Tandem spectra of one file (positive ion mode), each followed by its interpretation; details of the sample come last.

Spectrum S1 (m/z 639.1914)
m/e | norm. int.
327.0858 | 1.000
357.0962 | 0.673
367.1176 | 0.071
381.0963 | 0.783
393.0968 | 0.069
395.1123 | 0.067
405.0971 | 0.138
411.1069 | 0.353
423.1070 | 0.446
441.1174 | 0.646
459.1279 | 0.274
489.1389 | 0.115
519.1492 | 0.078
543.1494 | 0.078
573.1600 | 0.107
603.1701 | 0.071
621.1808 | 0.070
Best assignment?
C29H35O16+; most likely C29H34O16 as [M+H]+. No structure assigned. (p = 0.97). Retention 1.9 min.
Annotated peaks: 621.1808 C29H33O15+ | 603.1701 C29H31O14+ | 573.1600 C28H29O13+ | 543.1494 C27H27O12+ | 519.1492 C25H27O12+ | 489.1389 C24H25O11+ | 459.1279 C23H23O10+ | 441.1174 C23H21O9+ | 411.1069 C22H19O8+ | 395.1123 C22H19O7+ | 381.0963 C21H17O7+ | 367.1176 C21H19O6+ | 357.0962 C19H17O7+ | 327.0858 C18H15O6+

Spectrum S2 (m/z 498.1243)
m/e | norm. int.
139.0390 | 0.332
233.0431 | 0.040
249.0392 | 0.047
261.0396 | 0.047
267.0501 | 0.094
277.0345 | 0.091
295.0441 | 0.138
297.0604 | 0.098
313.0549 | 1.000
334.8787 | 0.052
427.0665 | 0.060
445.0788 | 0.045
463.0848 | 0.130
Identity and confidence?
C21H24NO13+; most likely C21H20O13 as [M+NH4]+. No structure assigned. (p = 0.98). Retention 2.4 min.
Possible structures for C21H20O13 [M+NH4]+ (probability): O=C1OC(C(O)CO)C2(O)Oc3cc(O)c4c(c3C12O)OC(c1cc(O)c(O)c(O)c1)C(O)C4 0.49 | O=C1OC(C(O)COc2c(O)cc(O)c3c2OC(c2cc(O)c(O)c(O)c2)C(O)C3)C(O)=C1O 0.09 | not listed 0.42
Annotated peaks: 427.0665 C21H15O10+ | 313.0549 C13H13O9+ | 297.0604 C13H13O8+ | 295.0441 C13H11O8+ | 277.0345 C13H9O7+ | 267.0501 C12H11O7+ | 261.0396 C13H9O6+ | 249.0392 C12H9O6+ | 139.0390 C7H7O3+

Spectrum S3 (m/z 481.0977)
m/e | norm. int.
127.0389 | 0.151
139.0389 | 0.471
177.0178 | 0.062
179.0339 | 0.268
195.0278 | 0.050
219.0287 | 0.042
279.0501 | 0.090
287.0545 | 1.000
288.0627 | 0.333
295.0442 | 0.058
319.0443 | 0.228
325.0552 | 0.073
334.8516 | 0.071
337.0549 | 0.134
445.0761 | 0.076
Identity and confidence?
Composition C21H21O13+; not identified further. (p = 1.00). Retention 2.8 min.
Annotated peaks: 445.0761 C21H17O11+ | 337.0549 C15H13O9+ | 325.0552 C14H13O9+ | 319.0443 C15H11O8+ | 295.0442 C13H11O8+ | 288.0627 C15H12O6+• | 287.0545 C15H11O6+ | 279.0501 C13H11O7+ | 219.0287 C11H7O5+ | 195.0278 C9H7O5+ | 179.0339 C9H7O4+ | 177.0178 C9H5O4+ | 139.0389 C7H7O3+ | 127.0389 C6H7O3+

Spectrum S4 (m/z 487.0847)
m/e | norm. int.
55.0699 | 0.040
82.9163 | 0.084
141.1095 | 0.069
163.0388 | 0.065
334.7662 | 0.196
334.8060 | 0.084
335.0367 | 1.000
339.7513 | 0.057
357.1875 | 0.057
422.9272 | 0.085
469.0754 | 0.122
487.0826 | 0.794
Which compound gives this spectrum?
Composition C21H20NaO12+; not identified further. (p = 0.96). Retention 3.1 min.
Annotated peaks: 487.0826 C21H20NaO12+ (precursor) | 469.0754 C21H18NaO11+ | 335.0367 C13H12NaO9+ | 163.0388 C9H7O3+

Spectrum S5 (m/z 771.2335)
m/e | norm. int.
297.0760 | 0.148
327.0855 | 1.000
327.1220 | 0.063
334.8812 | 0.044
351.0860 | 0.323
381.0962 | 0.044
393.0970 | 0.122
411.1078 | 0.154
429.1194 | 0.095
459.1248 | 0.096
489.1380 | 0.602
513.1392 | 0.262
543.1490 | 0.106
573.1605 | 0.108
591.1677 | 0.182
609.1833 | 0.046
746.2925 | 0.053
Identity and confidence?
C34H43O20+; most likely C34H42O20 as [M+H]+. No structure assigned. Likely class: Flavonoids. (p = 0.99). Retention 3.5 min.
Annotated peaks: 573.1605 C28H29O13+ | 543.1490 C27H27O12+ | 513.1392 C26H25O11+ | 489.1380 C24H25O11+ | 411.1078 C22H19O8+ | 393.0970 C22H17O7+ | 381.0962 C21H17O7+ | 351.0860 C20H15O6+ | 327.1220 C19H19O5+ | 327.0855 C18H15O6+ | 297.0760 C17H13O5+

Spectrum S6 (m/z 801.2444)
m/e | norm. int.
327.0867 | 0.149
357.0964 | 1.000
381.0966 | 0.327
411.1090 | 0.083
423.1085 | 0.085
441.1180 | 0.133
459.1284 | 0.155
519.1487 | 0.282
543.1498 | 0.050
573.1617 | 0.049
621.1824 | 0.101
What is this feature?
C35H45O21+; most likely C35H44O21 as [M+H]+. No structure assigned. (p = 0.98). Retention 3.6 min.
Annotated peaks: 621.1824 C29H33O15+ | 573.1617 C28H29O13+ | 543.1498 C27H27O12+ | 519.1487 C25H27O12+ | 459.1284 C23H23O10+ | 441.1180 C23H21O9+ | 423.1085 C23H19O8+ | 381.0966 C21H17O7+ | 357.0964 C19H17O7+ | 327.0867 C18H15O6+

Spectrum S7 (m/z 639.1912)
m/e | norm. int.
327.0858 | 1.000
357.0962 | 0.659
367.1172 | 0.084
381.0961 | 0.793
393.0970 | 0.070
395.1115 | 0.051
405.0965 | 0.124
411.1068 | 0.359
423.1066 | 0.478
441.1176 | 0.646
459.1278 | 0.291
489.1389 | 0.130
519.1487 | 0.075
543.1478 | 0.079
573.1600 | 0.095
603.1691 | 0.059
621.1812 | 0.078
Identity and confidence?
C29H35O16+; most likely C29H34O16 as [M+H]+. No structure assigned. (p = 0.97). Retention 3.6 min.
Annotated peaks: 621.1812 C29H33O15+ | 603.1691 C29H31O14+ | 573.1600 C28H29O13+ | 519.1487 C25H27O12+ | 489.1389 C24H25O11+ | 459.1278 C23H23O10+ | 441.1176 C23H21O9+ | 411.1068 C22H19O8+ | 395.1115 C22H19O7+ | 381.0961 C21H17O7+ | 367.1172 C21H19O6+ | 357.0962 C19H17O7+ | 327.0858 C18H15O6+

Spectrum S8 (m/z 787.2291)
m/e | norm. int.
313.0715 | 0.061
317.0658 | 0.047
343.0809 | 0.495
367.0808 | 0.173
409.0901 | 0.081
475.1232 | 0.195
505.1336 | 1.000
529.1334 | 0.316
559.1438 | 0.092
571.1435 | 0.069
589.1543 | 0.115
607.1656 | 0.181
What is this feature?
C34H43O21+; most likely C34H42O21 as [M+H]+. No structure assigned. (p = 0.99). Retention 3.7 min.
Annotated peaks: 607.1656 C28H31O15+ | 589.1543 C28H29O14+ | 559.1438 C27H27O13+ | 529.1334 C26H25O12+ | 505.1336 C24H25O12+ | 475.1232 C23H23O11+ | 367.0808 C20H15O7+ | 343.0809 C18H15O7+ | 317.0658 C16H13O7+ | 313.0715 C17H13O6+

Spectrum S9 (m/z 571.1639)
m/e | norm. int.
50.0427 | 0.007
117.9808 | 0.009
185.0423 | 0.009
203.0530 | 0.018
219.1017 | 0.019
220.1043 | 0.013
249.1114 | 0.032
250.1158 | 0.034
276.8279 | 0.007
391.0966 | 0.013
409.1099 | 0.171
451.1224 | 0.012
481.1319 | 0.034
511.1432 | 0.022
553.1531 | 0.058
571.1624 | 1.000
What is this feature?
Composition C23H32NaO15+; not identified further. (p = 0.98). Retention 3.9 min.
Annotated peaks: 571.1624 C23H32NaO15+ (precursor) | 553.1531 C23H30NaO14+ | 511.1432 C21H28NaO13+ | 481.1319 C20H26NaO12+ | 409.1099 C17H22NaO10+ | 249.1114 C14H17O4+ | 219.1017 C13H15O3+ | 203.0530 C6H12NaO6+ | 185.0423 C6H10NaO5+

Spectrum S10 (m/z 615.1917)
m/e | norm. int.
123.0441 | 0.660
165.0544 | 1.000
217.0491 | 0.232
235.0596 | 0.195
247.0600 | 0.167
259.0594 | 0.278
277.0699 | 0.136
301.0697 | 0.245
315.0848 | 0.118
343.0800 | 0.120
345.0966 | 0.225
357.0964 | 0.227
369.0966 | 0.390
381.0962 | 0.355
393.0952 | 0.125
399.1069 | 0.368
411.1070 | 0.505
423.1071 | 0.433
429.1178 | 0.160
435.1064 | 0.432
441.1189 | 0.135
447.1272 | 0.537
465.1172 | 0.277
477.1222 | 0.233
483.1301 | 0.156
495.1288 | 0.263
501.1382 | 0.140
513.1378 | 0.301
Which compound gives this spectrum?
C27H35O16+; most likely C27H34O16 as [M+H]+. No structure assigned. (p = 0.99). Retention 4.1 min.
Possible structures for C27H34O16 [M+H]+ (probability): O=C(CCc1ccc(O)c(O)c1)c1c(O)c(C2OC(CO)C(O)C(O)C2O)c(O)c(C2OC(CO)C(O)C(O)C2O)c1O (in silico) 0.13 | OCC1OC(c2c(O)c3c(c(C4OC(CO)C(O)C(O)C4O)c2O)OC(c2ccc(O)c(O)c2)C(O)C3)C(O)C(O)C1O 0.10 | not listed 0.77
Annotated peaks: 513.1378 C26H25O11+ | 501.1382 C25H25O11+ | 495.1288 C26H23O10+ | 465.1172 C25H21O9+ | 435.1064 C24H19O8+ | 357.0964 C19H17O7+ | 345.0966 C18H17O7+ | 301.0697 C16H13O6+ | 277.0699 C14H13O6+ | 259.0594 C14H11O5+ | 247.0600 C13H11O5+ | 235.0596 C12H11O5+ | 217.0491 C12H9O4+ | 165.0544 C9H9O3+ | 123.0441 C7H7O2+

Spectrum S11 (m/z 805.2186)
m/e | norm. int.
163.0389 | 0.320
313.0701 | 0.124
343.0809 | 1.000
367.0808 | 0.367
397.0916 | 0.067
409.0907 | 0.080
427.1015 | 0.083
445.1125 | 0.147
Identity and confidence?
C37H41O20+; most likely C37H40O20 as [M+H]+. No structure assigned. (p = 0.96). Retention 4.1 min.
Annotated peaks: 445.1125 C22H21O10+ | 427.1015 C22H19O9+ | 409.0907 C22H17O8+ | 397.0916 C21H17O8+ | 367.0808 C20H15O7+ | 343.0809 C18H15O7+ | 313.0701 C17H13O6+ | 163.0389 C9H7O3+

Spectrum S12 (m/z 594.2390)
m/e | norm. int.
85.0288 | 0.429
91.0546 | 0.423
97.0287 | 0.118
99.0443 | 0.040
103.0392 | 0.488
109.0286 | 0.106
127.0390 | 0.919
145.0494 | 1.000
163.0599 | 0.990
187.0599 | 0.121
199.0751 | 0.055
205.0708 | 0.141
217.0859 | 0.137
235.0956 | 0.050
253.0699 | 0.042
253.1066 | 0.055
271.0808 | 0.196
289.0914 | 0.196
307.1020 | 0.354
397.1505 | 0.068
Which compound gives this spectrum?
C25H40NO15+; most likely C25H36O15 as [M+NH4]+. No structure assigned. (p = 0.99). Retention 4.2 min.
Annotated peaks: 397.1505 C19H25O9+ | 307.1020 C12H19O9+ | 289.0914 C12H17O8+ | 271.0808 C12H15O7+ | 253.1066 C13H17O5+ | 253.0699 C12H13O6+ | 235.0956 C13H15O4+ | 217.0859 C13H13O3+ | 205.0708 C8H13O6+ | 199.0751 C13H11O2+ | 187.0599 C8H11O5+ | 163.0599 C6H11O5+ | 145.0494 C6H9O4+ | 127.0390 C6H7O3+ | 109.0286 C6H5O2+ | 103.0392 C4H7O3+ | 99.0443 C5H7O2+ | 97.0287 C5H5O2+ | 91.0546 C7H7+ | 85.0288 C4H5O2+

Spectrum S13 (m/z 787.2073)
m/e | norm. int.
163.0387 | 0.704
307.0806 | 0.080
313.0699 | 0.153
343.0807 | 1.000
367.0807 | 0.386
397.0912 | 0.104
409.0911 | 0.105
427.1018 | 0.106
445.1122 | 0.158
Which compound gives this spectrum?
C37H39O19+; most likely C37H38O19 as [M+H]+. No structure assigned. Likely class: Flavonoids. (p = 0.97). Retention 4.2 min.
Possible structures for C37H38O19 [M+H]+ (probability): COc1cc(-c2cc(=O)c3c(O)c(C4OC(CO)C(O)C(O)C4OC4OC(COC(=O)C=Cc5ccc(O)c(O)c5)C(O)C(O)C4O)c(O)cc3o2)ccc1O (in silico) 0.09 | COc1cc2oc(-c3ccc(O)c(O)c3)cc(=O)c2c(O)c1C1OC(CO)C(O)C(O)C1OC1OC(COC(=O)C=Cc2ccc(O)c(O)c2)C(O)C(O)C1O (in silico) 0.06 | not listed 0.85
Annotated peaks: 445.1122 C22H21O10+ | 427.1018 C22H19O9+ | 409.0911 C22H17O8+ | 397.0912 C21H17O8+ | 367.0807 C20H15O7+ | 343.0807 C18H15O7+ | 313.0699 C17H13O6+ | 307.0806 C15H15O7+ | 163.0387 C9H7O3+

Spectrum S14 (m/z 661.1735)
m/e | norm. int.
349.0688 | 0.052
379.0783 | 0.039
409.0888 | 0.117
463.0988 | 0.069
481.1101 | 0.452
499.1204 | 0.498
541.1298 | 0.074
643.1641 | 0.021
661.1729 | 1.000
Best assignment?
C29H34NaO16+; most likely C29H34O16 as [M+Na]+. No structure assigned. (p = 0.98). Retention 4.3 min.
Annotated peaks: 661.1729 C29H34NaO16+ (precursor) | 643.1641 C29H32NaO15+ | 499.1204 C23H24NaO11+ | 481.1101 C23H22NaO10+ | 463.0988 C23H20NaO9+ | 409.0888 C20H18NaO8+ | 379.0783 C19H16NaO7+ | 349.0688 C18H14NaO6+

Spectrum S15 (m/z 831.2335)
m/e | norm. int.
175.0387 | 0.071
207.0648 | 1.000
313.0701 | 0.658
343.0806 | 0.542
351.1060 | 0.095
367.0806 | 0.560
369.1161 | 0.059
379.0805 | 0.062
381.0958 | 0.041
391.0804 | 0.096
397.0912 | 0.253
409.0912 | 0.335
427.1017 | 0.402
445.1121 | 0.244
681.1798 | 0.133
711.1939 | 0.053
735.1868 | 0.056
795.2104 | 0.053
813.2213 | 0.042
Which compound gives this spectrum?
C39H43O20+; most likely C39H42O20 as [M+H]+. No structure assigned. (p = 0.96). Retention 4.4 min.
Possible structures for C39H42O20 [M+H]+ (probability): 7-O-(6-sinapoylglucosyl)isoscoparin, COc1cc(-c2cc(=O)c3c(O)c(C4OC(CO)C(O)C(O)C4O)c(OC4OC(COC(=O)C=Cc5cc(OC)c(O)c(OC)c5)C(O)C(O)C4O)cc3o2)ccc1O 0.22 | COc1cc(-c2cc(=O)c3c(O)c(C4OC(CO)C(O)C(O)C4OC4OC(COC(=O)C=Cc5cc(OC)c(O)c(OC)c5)C(O)C(O)C4O)c(O)cc3o2)ccc1O (in silico) 0.12 | not listed 0.66
Annotated peaks: 813.2213 C39H41O19+ | 711.1939 C35H35O16+ | 681.1798 C34H33O15+ | 445.1121 C22H21O10+ | 427.1017 C22H19O9+ | 409.0912 C22H17O8+ | 397.0912 C21H17O8+ | 391.0804 C22H15O7+ | 381.0958 C21H17O7+ | 379.0805 C21H15O7+ | 367.0806 C20H15O7+ | 343.0806 C18H15O7+ | 313.0701 C17H13O6+ | 207.0648 C11H11O4+ | 175.0387 C10H7O3+

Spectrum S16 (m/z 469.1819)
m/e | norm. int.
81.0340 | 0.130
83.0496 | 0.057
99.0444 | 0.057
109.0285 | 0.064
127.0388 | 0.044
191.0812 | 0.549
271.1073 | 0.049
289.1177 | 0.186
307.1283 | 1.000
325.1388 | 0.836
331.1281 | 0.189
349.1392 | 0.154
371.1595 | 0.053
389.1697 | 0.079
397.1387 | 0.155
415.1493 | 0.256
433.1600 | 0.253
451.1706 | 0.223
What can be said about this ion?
Ion formula probably C21H29N2O10+. (p = 0.85). Retention 4.4 min.
Annotated peaks: 451.1706 C21H27N2O9+ | 433.1600 C21H25N2O8+ | 415.1493 C21H23N2O7+ | 397.1387 C21H21N2O6+ | 389.1697 C20H25N2O6+ | 371.1595 C20H23N2O5+ | 349.1392 C17H21N2O6+ | 331.1281 C17H19N2O5+ | 325.1388 C15H21N2O6+ | 307.1283 C15H19N2O5+ | 289.1177 C15H17N2O4+ | 271.1073 C15H15N2O3+ | 191.0812 C10H11N2O2+ | 127.0388 C6H7O3+ | 109.0285 C6H5O2+ | 99.0444 C5H7O2+ | 83.0496 C5H7O+ | 81.0340 C5H5O+

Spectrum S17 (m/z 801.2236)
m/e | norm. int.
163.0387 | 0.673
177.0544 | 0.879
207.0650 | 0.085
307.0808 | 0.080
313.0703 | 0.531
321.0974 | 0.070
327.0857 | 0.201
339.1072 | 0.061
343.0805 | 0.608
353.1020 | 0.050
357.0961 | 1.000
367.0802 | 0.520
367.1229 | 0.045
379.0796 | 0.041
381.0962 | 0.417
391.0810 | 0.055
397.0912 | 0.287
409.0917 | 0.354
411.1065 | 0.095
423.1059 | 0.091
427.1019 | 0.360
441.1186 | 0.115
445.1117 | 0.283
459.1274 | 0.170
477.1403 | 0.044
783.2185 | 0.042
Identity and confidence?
C38H41O19+; most likely C38H40O19 as [M+H]+. No structure assigned. Likely class: Flavonoids. (p = 0.94). Retention 4.5 min.
Annotated peaks: 477.1403 C23H25O11+ | 459.1274 C23H23O10+ | 445.1117 C22H21O10+ | 441.1186 C23H21O9+ | 427.1019 C22H19O9+ | 411.1065 C22H19O8+ | 409.0917 C22H17O8+ | 397.0912 C21H17O8+ | 391.0810 C22H15O7+ | 381.0962 C21H17O7+ | 367.1229 C14H23O11+ | 367.0802 C20H15O7+ | 357.0961 C19H17O7+ | 353.1020 C20H17O6+ | 343.0805 C18H15O7+ | 339.1072 C16H19O8+ | 327.0857 C18H15O6+ | 321.0974 C16H17O7+ | 313.0703 C17H13O6+ | 307.0808 C15H15O7+ | 207.0650 C11H11O4+ | 177.0544 C10H9O3+ | 163.0387 C9H7O3+

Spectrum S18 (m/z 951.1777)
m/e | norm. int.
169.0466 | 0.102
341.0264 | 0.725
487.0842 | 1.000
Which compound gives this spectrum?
Composition C42H40NaO24+; not identified further. Likely class: Flavonoids. (p = 0.95). Retention 4.5 min.
Annotated peaks: 487.0842 C21H20NaO12+ | 341.0264 C15H10NaO8+ | 169.0466 C6H10NaO4+

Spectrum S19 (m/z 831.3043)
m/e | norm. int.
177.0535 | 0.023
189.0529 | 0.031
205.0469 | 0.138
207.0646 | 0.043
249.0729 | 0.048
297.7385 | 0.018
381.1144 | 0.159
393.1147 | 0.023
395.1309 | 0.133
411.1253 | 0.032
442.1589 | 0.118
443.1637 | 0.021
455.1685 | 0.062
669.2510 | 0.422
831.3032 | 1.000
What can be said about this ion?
C39H52NaO18+; most likely C39H52O18 as [M+Na]+. No structure assigned. Likely class: Lignan glycosides. (p = 0.94). Retention 4.6 min.
Possible structures for C39H52O18 [M+Na]+ (probability): COc1cc(CC2COC(c3cc(OC)c(OC(CO)C(O)c4cc(OC)c(OC5OC(CO)C(O)C(O)C5O)c(OC)c4)c(OC)c3)C2CO)cc(OC)c1O (in silico) 0.07 | COc1cc(C(O)C(CO)Oc2c(OC)cc(C3OCC(Cc4cc(OC)c(OC5OC(CO)C(O)C(O)C5O)c(OC)c4)C3CO)cc2OC)cc(OC)c1O (in silico) 0.04 | not listed 0.89
Annotated peaks: 831.3032 C39H52NaO18+ (precursor) | 669.2510 C33H42NaO13+ | 455.1685 C23H28NaO8+ | 442.1589 C22H27NaO8+• | 411.1253 C17H24NaO10+ | 395.1309 C17H24NaO9+ | 393.1147 C17H22NaO9+ | 249.0729 C11H14NaO5+ | 207.0646 C11H11O4+ | 205.0469 C9H10NaO4+ | 189.0529 C9H10NaO3+

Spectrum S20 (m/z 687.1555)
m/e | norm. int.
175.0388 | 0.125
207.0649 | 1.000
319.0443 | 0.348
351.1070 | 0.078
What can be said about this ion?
C32H31O17+; most likely C32H30O17 as [M+H]+. No structure assigned. (p = 0.98). Retention 4.6 min.
Possible structures for C32H30O17 [M+H]+ (probability): COc1cc(C=CC(=O)OCC2OC(Oc3c(-c4cc(O)c(O)c(O)c4)oc4cc(O)cc(O)c4c3=O)C(O)C(O)C2O)cc(OC)c1O (in silico) 0.17 | not listed 0.83
Annotated peaks: 351.1070 C17H19O8+ | 319.0443 C15H11O8+ | 207.0649 C11H11O4+ | 175.0388 C10H7O3+

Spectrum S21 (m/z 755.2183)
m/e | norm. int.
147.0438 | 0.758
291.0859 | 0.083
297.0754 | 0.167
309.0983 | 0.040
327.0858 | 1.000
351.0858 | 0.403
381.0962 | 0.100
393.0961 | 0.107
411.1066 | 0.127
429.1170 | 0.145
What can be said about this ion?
C37H39O17+; most likely C37H38O17 as [M+H]+. No structure assigned. (p = 1.00). Retention 4.7 min.
Possible structures for C37H38O17 [M+H]+ (probability): COc1cc2oc(-c3ccc(O)cc3)cc(=O)c2c(O)c1C1OC(CO)C(O)C(O)C1OC1OC(COC(=O)C=Cc2ccc(O)cc2)C(O)C(O)C1O 0.18 | not listed 0.82
Annotated peaks: 429.1170 C22H21O9+ | 411.1066 C22H19O8+ | 393.0961 C22H17O7+ | 381.0962 C21H17O7+ | 351.0858 C20H15O6+ | 327.0858 C18H15O6+ | 297.0754 C17H13O5+ | 291.0859 C15H15O6+ | 147.0438 C9H7O2+

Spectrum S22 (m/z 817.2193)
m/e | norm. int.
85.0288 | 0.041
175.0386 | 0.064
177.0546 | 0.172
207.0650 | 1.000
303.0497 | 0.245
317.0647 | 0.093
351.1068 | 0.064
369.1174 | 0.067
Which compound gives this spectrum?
Composition C38H41O20+; not identified further. (p = 1.00). Retention 4.8 min.
Annotated peaks: 369.1174 C17H21O9+ | 351.1068 C17H19O8+ | 317.0647 C16H13O7+ | 303.0497 C15H11O7+ | 207.0650 C11H11O4+ | 177.0546 C10H9O3+ | 175.0386 C10H7O3+ | 85.0288 C4H5O2+

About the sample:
Source: Iris sibirica
MS platform: Orbitrap Fusion
Study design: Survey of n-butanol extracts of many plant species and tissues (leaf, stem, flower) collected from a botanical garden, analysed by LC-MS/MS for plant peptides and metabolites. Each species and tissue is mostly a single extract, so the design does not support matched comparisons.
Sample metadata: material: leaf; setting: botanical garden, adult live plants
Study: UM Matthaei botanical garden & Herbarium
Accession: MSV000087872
